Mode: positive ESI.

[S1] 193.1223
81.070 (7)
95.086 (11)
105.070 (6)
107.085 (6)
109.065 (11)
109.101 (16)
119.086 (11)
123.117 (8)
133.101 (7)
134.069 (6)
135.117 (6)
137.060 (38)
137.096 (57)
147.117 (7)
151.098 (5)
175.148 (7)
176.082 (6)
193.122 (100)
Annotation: The ion is C12H17O2+. Observed at 636 s.
Peak assignments: 81.070 C6H9+ loss of C6H8O2 | 95.086 C7H11+ loss of C5H6O2 | 105.070 C8H9+ loss of C4H8O2 | 107.085 C8H11+ loss of C4H6O2 | 109.065 C7H9O+ loss of C5H8O | 109.101 C8H13+ loss of C4H4O2 | 119.086 C9H11+ loss of C3H6O2 | 123.117 C9H15+ loss of C3H2O2 | 133.101 C10H13+ loss of C2H4O2 | 135.117 C10H15+ loss of C2H2O2 | 137.060 C8H9O2+ loss of C4H8 | 137.096 C9H13O+ loss of C3H4O | 147.117 C11H15+ loss of CH2O2 | 193.122 precursor

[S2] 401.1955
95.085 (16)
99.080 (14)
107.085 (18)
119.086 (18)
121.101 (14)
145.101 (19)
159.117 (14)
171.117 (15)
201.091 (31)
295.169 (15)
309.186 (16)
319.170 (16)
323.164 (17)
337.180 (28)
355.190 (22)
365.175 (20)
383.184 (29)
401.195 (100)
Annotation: The ion is C23H29O6+. Observed at 443 s.
Peak assignments: 95.085 C7H11+ | 99.080 C6H11O+ | 107.085 C8H11+ | 119.086 C9H11+ | 121.101 C9H13+ | 145.101 C11H13+ | 159.117 C12H15+ | 171.117 C13H15+ | 201.091 C13H13O2+ | 295.169 C20H23O2+ loss of C3H6O4 | 309.186 C21H25O2+ loss of C2H4O4 | 319.170 C22H23O2+ loss of CH6O4 | 323.164 C21H23O3+ loss of C2H6O3 | 337.180 C22H25O3+ loss of CH2O2 + H2O | 355.190 C22H27O4+ loss of CH2O2 | 365.175 C23H25O4+ loss of 2 H2O | 401.195 precursor

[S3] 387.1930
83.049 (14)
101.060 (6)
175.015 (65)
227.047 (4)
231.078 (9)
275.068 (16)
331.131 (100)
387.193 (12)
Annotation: Not annotated. Observed at 575 s.

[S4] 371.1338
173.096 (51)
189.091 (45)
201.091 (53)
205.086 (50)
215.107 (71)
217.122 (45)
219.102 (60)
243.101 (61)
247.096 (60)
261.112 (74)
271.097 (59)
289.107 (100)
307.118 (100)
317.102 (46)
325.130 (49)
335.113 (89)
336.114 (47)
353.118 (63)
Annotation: The ion is C17H23O9+. Observed at 234 s.
Peak assignments: 173.096 C12H13O+ loss of C5H10O8 | 189.091 C12H13O2+ loss of C5H10O7 | 201.091 C13H13O2+ loss of C4H10O7 | 205.086 C12H13O3+ loss of C5H10O6 | 215.107 C14H15O2+ loss of C3H8O7 | 217.122 C14H17O2+ loss of C3H6O7 | 219.102 C13H15O3+ loss of C4H8O6 | 243.101 C15H15O3+ loss of C2H8O6 | 247.096 C14H15O4+ loss of C3H8O5 | 261.112 C15H17O4+ loss of C2H6O5 | 271.097 C16H15O4+ loss of CH8O5 | 289.107 C16H17O5+ loss of CH6O4 | 307.118 C16H19O6+ loss of CH2O2 + H2O | 317.102 C17H17O6+ loss of 3 H2O | 335.113 C17H19O7+ loss of 2 H2O

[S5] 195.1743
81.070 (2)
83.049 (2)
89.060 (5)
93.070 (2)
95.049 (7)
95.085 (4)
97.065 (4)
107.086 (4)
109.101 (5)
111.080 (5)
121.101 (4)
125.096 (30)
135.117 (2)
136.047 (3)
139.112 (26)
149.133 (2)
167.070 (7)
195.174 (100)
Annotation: Ion C13H23O+, likely [M+H]+ of C13H22O; structure open. Observed at 620 s.
Peak assignments: 81.070 C6H9+ loss of C7H14O | 83.049 C5H7O+ loss of C8H16 | 93.070 C7H9+ loss of C6H14O | 95.049 C6H7O+ loss of C7H16 | 95.085 C7H11+ loss of C6H12O | 97.065 C6H9O+ loss of C7H14 | 107.086 C8H11+ loss of C5H12O | 109.101 C8H13+ loss of C5H10O | 111.080 C7H11O+ loss of C6H12 | 121.101 C9H13+ loss of C4H10O | 125.096 C8H13O+ loss of C5H10 | 135.117 C10H15+ loss of C3H8O | 139.112 C9H15O+ loss of C4H8 | 149.133 C11H17+ loss of C2H6O | 195.174 precursor

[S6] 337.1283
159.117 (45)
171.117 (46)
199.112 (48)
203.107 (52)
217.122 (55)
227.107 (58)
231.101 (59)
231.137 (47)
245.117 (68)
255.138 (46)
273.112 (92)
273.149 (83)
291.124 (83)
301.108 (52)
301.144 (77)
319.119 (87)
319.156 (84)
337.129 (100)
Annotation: The ion is C17H21O7+. Observed at 277 s.
Peak assignments: 159.117 C12H15+ loss of C5H6O7 | 171.117 C13H15+ loss of C4H6O7 | 199.112 C14H15O+ loss of C3H6O6 | 203.107 C13H15O2+ loss of C4H6O5 | 217.122 C14H17O2+ loss of C3H4O5 | 227.107 C15H15O2+ loss of C2H6O5 | 231.101 C14H15O3+ loss of C3H6O4 | 231.137 C15H19O2+ loss of C2H2O5 | 245.117 C15H17O3+ loss of C2H4O4 | 273.112 C16H17O4+ loss of CH2O2 + H2O | 291.124 C16H19O5+ loss of CH2O2 | 301.108 C17H17O5+ loss of 2 H2O | 337.129 precursor

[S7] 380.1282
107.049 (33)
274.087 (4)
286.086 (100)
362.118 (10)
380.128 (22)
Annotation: The ion is C25H18NO3+. Observed at 542 s.
Peak assignments: 107.049 C7H7O+ | 274.087 C18H12NO2+ loss of C7H6O | 286.086 C19H12NO2+ loss of C6H6O | 362.118 C25H16NO2+ loss of H2O | 380.128 precursor

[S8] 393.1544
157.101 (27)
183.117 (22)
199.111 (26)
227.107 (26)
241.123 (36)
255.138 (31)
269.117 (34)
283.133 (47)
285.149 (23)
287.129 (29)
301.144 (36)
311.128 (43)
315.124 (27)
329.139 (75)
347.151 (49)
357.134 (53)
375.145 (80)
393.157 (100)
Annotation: No annotation. Observed at 272 s.

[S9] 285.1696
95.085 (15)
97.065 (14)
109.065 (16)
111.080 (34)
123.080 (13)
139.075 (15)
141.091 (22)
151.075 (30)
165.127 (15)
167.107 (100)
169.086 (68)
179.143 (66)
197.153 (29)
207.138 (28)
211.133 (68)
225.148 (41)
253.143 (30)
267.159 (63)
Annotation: The ion is C15H25O5+. Observed at 599 s.
Peak assignments: 95.085 C7H11+ loss of C8H14O5 | 97.065 C6H9O+ loss of C9H16O4 | 109.065 C7H9O+ loss of C8H16O4 | 111.080 C7H11O+ loss of C8H14O4 | 123.080 C8H11O+ loss of C7H14O4 | 139.075 C8H11O2+ loss of C7H14O3 | 141.091 C8H13O2+ loss of C7H12O3 | 151.075 C9H11O2+ loss of C6H14O3 | 165.127 C11H17O+ loss of C4H8O4 | 167.107 C10H15O2+ loss of C5H10O3 | 169.086 C9H13O3+ loss of C6H12O2 | 179.143 C12H19O+ loss of C3H6O4 | 197.153 C12H21O2+ loss of C3H4O3 | 207.138 C13H19O2+ loss of C2H6O3 | 211.133 C12H19O3+ loss of C3H6O2 | 225.148 C13H21O3+ loss of C2H4O2 | 253.143 C14H21O4+ loss of CH4O | 267.159 C15H23O4+ loss of H2O

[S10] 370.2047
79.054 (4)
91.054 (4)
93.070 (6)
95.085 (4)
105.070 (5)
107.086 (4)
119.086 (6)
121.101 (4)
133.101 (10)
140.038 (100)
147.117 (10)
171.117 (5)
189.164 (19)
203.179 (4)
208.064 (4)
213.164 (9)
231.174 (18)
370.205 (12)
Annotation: The ion is C19H32NO4S+. Observed at 552 s.
Peak assignments: 91.054 C7H7+ | 93.070 C7H9+ | 95.085 C7H11+ | 105.070 C8H9+ | 119.086 C9H11+ | 121.101 C9H13+ | 133.101 C10H13+ | 140.038 C3H10NO3S+ | 147.117 C11H15+ | 171.117 C13H15+ loss of C6H17NO4S | 189.164 C14H21+ loss of C5H11NO4S | 203.179 C15H23+ loss of C4H9NO4S | 213.164 C16H21+ loss of C3H11NO4S | 231.174 C16H23O+ loss of C3H9NO3S | 370.205 precursor

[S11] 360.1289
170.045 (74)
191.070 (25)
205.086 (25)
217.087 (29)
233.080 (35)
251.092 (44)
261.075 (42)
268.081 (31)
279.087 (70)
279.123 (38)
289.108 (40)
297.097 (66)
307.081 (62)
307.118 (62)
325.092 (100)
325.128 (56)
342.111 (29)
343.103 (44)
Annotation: The ion is C15H22NO9+. Observed at 157 s.
Peak assignments: 170.045 C7H8NO4+ loss of C8H14O5 | 191.070 C11H11O3+ loss of C4H11NO6 | 205.086 C12H13O3+ loss of C3H9NO6 | 233.080 C13H13O4+ loss of C2H9NO5 | 251.092 C13H15O5+ loss of C2H7NO4 | 261.075 C14H13O5+ loss of CH9NO4 | 268.081 C12H14NO6+ loss of C3H8O3 | 279.087 C14H15O6+ loss of CH7NO3 | 297.097 C14H17O7+ loss of CH5NO2 | 307.081 C15H15O7+ loss of 2 H2O + NH3 | 325.092 C15H17O8+ loss of H2O + NH3 | 343.103 C15H19O9+ loss of NH3

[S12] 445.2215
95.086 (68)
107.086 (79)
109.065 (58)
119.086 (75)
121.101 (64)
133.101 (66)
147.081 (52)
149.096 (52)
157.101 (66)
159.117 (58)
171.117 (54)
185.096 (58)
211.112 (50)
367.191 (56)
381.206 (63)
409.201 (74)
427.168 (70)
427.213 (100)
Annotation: Tentative composition C25H33O7+. Observed at 444 s.
Peak assignments: 95.086 C7H11+ | 107.086 C8H11+ | 109.065 C7H9O+ | 119.086 C9H11+ | 121.101 C9H13+ | 133.101 C10H13+ | 147.081 C10H11O+ | 149.096 C10H13O+ | 157.101 C12H13+ | 159.117 C12H15+ | 171.117 C13H15+ | 185.096 C13H13O+ | 211.112 C15H15O+ | 367.191 C23H27O4+ loss of C2H6O3 | 381.206 C24H29O4+ loss of CH2O2 + H2O | 409.201 C25H29O5+ loss of 2 H2O | 427.213 C25H31O6+ loss of H2O

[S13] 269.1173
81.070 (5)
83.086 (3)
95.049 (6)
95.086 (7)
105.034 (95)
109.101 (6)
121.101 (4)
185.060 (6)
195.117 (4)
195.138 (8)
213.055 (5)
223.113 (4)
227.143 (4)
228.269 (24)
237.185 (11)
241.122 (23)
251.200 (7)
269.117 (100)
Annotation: The ion is C17H17O3+. Observed at 594 s.
Peak assignments: 81.070 C6H9+ loss of C11H8O3 | 95.049 C6H7O+ loss of C11H10O2 | 95.086 C7H11+ loss of C10H6O3 | 105.034 C7H5O+ loss of C10H12O2 | 185.060 C12H9O2+ loss of C5H8O | 213.055 C13H9O3+ loss of C4H8 | 241.122 C16H17O2+ loss of CO | 269.117 precursor

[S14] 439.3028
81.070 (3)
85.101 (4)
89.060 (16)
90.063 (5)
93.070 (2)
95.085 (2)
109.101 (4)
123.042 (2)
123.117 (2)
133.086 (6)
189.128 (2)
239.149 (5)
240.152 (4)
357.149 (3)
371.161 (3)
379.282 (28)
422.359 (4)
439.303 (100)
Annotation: Ion C23H44NaO6+, likely [M+Na]+ of C23H44O6; structure open. Observed at 657 s.
Peak assignments: 81.070 C6H9+ | 85.101 C6H13+ | 93.070 C7H9+ | 95.085 C7H11+ | 109.101 C8H13+ | 123.042 C5H8NaO2+ | 123.117 C9H15+ | 189.128 C13H17O+ | 239.149 C10H23O6+ | 379.282 C21H40NaO4+ loss of C2H4O2 | 439.303 precursor

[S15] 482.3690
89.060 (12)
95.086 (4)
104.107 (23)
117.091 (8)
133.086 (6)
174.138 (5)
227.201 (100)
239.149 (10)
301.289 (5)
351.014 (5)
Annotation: The ion is C24H52NO8+. Likely class: Fatty Acyls. Observed at 639 s.
Peak assignments: 89.060 C4H9O2+ | 95.086 C7H11+ | 117.091 C6H13O2+ | 133.086 C6H13O3+ | 227.201 C14H27O2+ | 239.149 C10H23O6+ | 301.289 C22H37+ loss of C2H15NO8

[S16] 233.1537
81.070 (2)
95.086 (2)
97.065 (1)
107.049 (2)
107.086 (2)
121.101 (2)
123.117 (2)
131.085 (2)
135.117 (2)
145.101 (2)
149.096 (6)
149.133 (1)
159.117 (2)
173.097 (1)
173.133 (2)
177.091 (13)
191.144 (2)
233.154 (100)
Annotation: The ion is C15H21O2+. Observed at 636 s.
Peak assignments: 81.070 C6H9+ loss of C9H12O2 | 95.086 C7H11+ loss of C8H10O2 | 97.065 C6H9O+ loss of C9H12O | 107.049 C7H7O+ loss of C8H14O | 107.086 C8H11+ loss of C7H10O2 | 121.101 C9H13+ loss of C6H8O2 | 123.117 C9H15+ loss of C6H6O2 | 131.085 C10H11+ loss of C5H10O2 | 135.117 C10H15+ loss of C5H6O2 | 145.101 C11H13+ loss of C4H8O2 | 149.096 C10H13O+ loss of C5H8O | 149.133 C11H17+ loss of C4H4O2 | 159.117 C12H15+ loss of C3H6O2 | 173.097 C12H13O+ loss of C3H8O | 173.133 C13H17+ loss of C2H4O2 | 177.091 C11H13O2+ loss of C4H8 | 191.144 C13H19O+ loss of C2H2O | 233.154 precursor

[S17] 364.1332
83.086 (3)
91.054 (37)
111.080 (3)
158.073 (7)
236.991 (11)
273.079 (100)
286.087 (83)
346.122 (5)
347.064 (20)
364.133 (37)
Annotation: Tentative composition C25H18NO2+. Observed at 596 s.
Peak assignments: 91.054 C7H7+ | 273.079 C18H11NO2+• | 286.087 C19H12NO2+ loss of C6H6 | 346.122 C25H16NO+ loss of H2O | 364.133 precursor

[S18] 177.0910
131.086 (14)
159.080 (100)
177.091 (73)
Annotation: The ion is C11H13O2+. Observed at 475 s.
Peak assignments: 131.086 C10H11+ loss of CH2O2 | 159.080 C11H11O+ loss of H2O | 177.091 precursor

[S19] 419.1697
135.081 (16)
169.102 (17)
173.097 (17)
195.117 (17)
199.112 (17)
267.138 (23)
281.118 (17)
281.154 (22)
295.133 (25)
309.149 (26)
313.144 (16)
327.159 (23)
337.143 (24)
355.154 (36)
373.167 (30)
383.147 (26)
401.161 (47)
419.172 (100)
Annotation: The ion is C22H27O8+. Observed at 313 s.
Peak assignments: 135.081 C9H11O+ | 169.102 C13H13+ | 173.097 C12H13O+ | 195.117 C15H15+ | 199.112 C14H15O+ | 267.138 C18H19O2+ loss of C4H8O6 | 281.118 C18H17O3+ loss of C4H10O5 | 281.154 C19H21O2+ loss of C3H6O6 | 295.133 C19H19O3+ loss of C3H8O5 | 309.149 C20H21O3+ loss of C2H6O5 | 313.144 C19H21O4+ loss of C3H6O4 | 327.159 C20H23O4+ loss of C2H4O4 | 337.143 C21H21O4+ loss of CH6O4 | 355.154 C21H23O5+ loss of CH2O2 + H2O | 401.161 C22H25O7+ loss of H2O | 419.172 precursor

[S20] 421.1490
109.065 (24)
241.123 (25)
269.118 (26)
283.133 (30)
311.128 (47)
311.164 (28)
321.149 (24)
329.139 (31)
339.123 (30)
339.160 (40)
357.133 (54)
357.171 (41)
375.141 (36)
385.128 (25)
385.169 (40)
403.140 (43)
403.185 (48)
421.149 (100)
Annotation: The ion is C21H25O9+. Observed at 294 s.
Peak assignments: 109.065 C7H9O+ | 241.123 C16H17O2+ loss of C5H8O7 | 269.118 C17H17O3+ loss of C4H8O6 | 283.133 C18H19O3+ loss of C3H6O6 | 311.128 C19H19O4+ loss of C2H6O5 | 329.139 C19H21O5+ loss of C2H4O4 | 339.123 C20H19O5+ loss of CH6O4 | 357.133 C20H21O6+ loss of CH2O2 + H2O | 385.128 C21H21O7+ loss of 2 H2O | 403.140 C21H23O8+ loss of H2O | 421.149 precursor

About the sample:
Source given for the study: environmental samples
Acquired on: Q Exactive
Preparation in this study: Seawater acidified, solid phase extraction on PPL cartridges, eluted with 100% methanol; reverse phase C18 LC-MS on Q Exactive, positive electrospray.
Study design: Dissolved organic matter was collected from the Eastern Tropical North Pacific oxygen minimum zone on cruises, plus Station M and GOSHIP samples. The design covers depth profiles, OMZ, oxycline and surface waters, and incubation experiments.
Setting: AMZ
Material: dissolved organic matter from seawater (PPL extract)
Latitude and longitude as deposited: 18.50 N, 108.50 W
Method: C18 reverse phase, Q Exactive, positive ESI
Extract: solid phase extraction (PPL), methanol
Title: Lab ETNP 2017 and 2018
Keywords: DOM, marine metabolomes
